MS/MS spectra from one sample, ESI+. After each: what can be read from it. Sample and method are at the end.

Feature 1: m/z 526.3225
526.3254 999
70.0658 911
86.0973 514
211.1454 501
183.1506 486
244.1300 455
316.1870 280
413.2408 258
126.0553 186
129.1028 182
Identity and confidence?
C25H44N5O7+; most likely C25H43N5O7 as [M+H]+. No structure assigned. Likely class: Polypeptides. Estimated probability 0.93. Retention time: 208 s.
Peaks:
- m/z 70.0658 C4H8N+
- m/z 86.0973 C5H12N+
- m/z 126.0553 C6H8NO2+
- m/z 129.1028 C6H13N2O+
- m/z 244.1300 C10H18N3O4+
- m/z 316.1870 C14H26N3O5+
- m/z 526.3254 precursor

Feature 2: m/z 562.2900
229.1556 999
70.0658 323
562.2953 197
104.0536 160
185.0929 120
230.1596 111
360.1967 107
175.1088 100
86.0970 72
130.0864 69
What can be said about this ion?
C24H44N5O8S+; most likely C24H43N5O8S as [M+H]+. No structure assigned. Estimated probability 0.99. Retention time: 209 s.
Peaks:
- m/z 70.0658 C4H8N+
- m/z 86.0970 C5H12N+
- m/z 104.0536 C4H10NS+
- m/z 130.0864 C6H12NO2+
- m/z 185.0929 C8H13N2O3+
- m/z 229.1556 C11H21N2O3+
- m/z 562.2953 precursor

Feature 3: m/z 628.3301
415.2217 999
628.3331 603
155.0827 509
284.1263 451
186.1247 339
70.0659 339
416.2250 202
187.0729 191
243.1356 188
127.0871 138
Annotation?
C27H46N7O10+; most likely C27H45N7O10 as [M+H]+. No structure assigned. Likely class: Carboxylic acids and derivatives. Estimated probability 0.91. Retention time: 210 s.
Peaks:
- m/z 70.0659 C4H8N+
- m/z 127.0871 C6H11N2O+
- m/z 187.0729 C8H7N6+
- m/z 243.1356 C12H15N6+
- m/z 284.1263 C13H14N7O+
- m/z 415.2217 C23H31N2O5+
- m/z 628.3331 precursor

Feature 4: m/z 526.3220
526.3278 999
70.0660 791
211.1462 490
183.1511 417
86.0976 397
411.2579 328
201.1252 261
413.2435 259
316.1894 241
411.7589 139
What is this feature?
Unknown. Retention time: 212 s.

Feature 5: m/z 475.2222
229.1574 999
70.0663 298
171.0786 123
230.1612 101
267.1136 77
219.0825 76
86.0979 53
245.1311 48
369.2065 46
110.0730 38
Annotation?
C20H35N4O7S+; most likely C20H34N4O7S as [M+H]+. No structure assigned. Estimated probability 0.96. Retention time: 213 s.
Candidates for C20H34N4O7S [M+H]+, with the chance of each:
- CCC(C)C(NC(=O)C1CCCN1C(=O)C(CCSC)NC(=O)C(N)CC(=O)O)C(=O)O (in silico) 8%
- CSCCC(NC(=O)C(N)CC(=O)O)C(=O)N1CCCC1C(=O)NC(CC(C)C)C(=O)O (in silico) 4%
- other 88%
Peaks:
- m/z 171.0786 C10H9N3+•
- m/z 229.1574 C14H19N3+•
- m/z 245.1311 C11H21N2O2S+

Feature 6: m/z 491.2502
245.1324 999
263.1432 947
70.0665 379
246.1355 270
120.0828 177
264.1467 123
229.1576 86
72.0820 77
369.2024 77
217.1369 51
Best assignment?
C24H35N4O7+; most likely C24H34N4O7 as [M+H]+. No structure assigned. Estimated probability 0.96. Retention time: 215 s.
Candidates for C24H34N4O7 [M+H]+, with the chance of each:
- CC(C)C(N)C(=O)NC(CCC(=O)O)C(=O)N1CCCC1C(=O)NC(Cc1ccccc1)C(=O)O (in silico) 12%
- CCC(C)C(NC(=O)C(N)CC(=O)O)C(=O)N1CCCC1C(=O)NC(Cc1ccccc1)C(=O)O 5%
- other 83%
Peaks:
- m/z 245.1324 C19H17+
- m/z 263.1432 C19H19O+
- m/z 369.2024 C18H29N2O6+ loss of C6H6N2O

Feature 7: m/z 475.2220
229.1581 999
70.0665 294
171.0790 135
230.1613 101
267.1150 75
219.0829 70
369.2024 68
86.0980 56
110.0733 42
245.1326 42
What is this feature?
C20H35N4O7S+; most likely C20H34N4O7S as [M+H]+. No structure assigned. Estimated probability 0.95. Retention time: 216 s.
Candidates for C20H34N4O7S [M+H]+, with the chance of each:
- CCC(C)C(NC(=O)C1CCCN1C(=O)C(CCSC)NC(=O)C(N)CC(=O)O)C(=O)O (in silico) 8%
- CSCCC(NC(=O)C(N)CC(=O)O)C(=O)N1CCCC1C(=O)NC(CC(C)C)C(=O)O (in silico) 4%
- other 88%
Peaks:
- m/z 171.0790 C10H9N3+•
- m/z 229.1581 C16H21O+
- m/z 369.2024 C18H29N2O6+ loss of C2H6N2OS

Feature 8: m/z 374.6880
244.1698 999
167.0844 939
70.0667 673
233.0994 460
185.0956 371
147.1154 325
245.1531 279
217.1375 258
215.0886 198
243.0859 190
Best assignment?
No annotation. Retention time: 216 s.

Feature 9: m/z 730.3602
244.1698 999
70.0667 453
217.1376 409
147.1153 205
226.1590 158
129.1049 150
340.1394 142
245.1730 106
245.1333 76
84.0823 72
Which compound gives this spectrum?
C35H52N7O8S+; most likely C35H51N7O8S as [M+H]+. No structure assigned. Likely class: Carboxylic acids and derivatives. Estimated probability 0.99. Retention time: 217 s.
Peaks:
- m/z 217.1376 C10H21N2OS+
- m/z 226.1590 C16H20N+
- m/z 244.1698 C16H22NO+
- m/z 245.1333 C19H17+

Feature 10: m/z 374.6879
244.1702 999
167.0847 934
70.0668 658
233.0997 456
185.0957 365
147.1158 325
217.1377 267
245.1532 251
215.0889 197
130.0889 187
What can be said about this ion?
No confident match or formula. Retention time: 218 s.

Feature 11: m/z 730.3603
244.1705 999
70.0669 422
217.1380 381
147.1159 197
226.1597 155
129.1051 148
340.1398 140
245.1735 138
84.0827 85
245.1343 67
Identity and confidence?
C35H52N7O8S+; most likely C35H51N7O8S as [M+H]+. No structure assigned. Likely class: Carboxylic acids and derivatives. Estimated probability 0.99. Retention time: 218 s.
Peaks:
- m/z 147.1159 C11H15+
- m/z 226.1597 C16H20N+
- m/z 244.1705 C16H22NO+

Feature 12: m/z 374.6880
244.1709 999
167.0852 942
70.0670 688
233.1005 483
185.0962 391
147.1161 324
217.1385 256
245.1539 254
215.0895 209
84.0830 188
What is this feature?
Unknown. Retention time: 219 s.

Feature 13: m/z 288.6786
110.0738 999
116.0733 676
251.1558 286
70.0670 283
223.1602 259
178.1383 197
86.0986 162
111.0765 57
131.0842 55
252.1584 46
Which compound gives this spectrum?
Not annotated. Retention time: 220 s.

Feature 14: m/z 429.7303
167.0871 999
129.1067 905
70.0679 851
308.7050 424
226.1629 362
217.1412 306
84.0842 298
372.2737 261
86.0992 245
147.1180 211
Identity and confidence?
No annotation. Retention time: 228 s.

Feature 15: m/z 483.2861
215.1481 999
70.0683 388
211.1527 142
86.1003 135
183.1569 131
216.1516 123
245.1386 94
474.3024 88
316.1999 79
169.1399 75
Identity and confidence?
No annotation. Retention time: 234 s.

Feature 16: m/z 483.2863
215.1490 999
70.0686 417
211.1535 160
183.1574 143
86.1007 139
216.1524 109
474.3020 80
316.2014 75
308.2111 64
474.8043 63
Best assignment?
No confident match or formula. Retention time: 236 s.

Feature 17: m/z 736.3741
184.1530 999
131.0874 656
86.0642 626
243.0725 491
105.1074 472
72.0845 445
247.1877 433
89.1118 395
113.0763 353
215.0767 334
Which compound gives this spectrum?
Not annotated. Retention time: 237 s.

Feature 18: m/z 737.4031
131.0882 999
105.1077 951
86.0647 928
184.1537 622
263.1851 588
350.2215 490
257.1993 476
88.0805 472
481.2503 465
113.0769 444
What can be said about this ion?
Unknown. Retention time: 239 s.

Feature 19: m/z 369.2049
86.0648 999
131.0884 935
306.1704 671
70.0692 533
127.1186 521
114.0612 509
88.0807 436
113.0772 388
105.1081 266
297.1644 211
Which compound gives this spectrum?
Unknown. Retention time: 240 s.

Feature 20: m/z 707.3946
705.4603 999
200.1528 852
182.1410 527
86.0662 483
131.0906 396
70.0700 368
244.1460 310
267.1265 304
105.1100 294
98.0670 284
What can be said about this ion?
Not annotated. Retention time: 251 s.

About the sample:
Organism or sample type: Burkholderia
Instrument: impact
Medium: LB
Time: 48 h
Extract: solid-phase extraction
Study: Burkholderia trimethoprim LB
Tags: Burkholderia, Trimethoprim
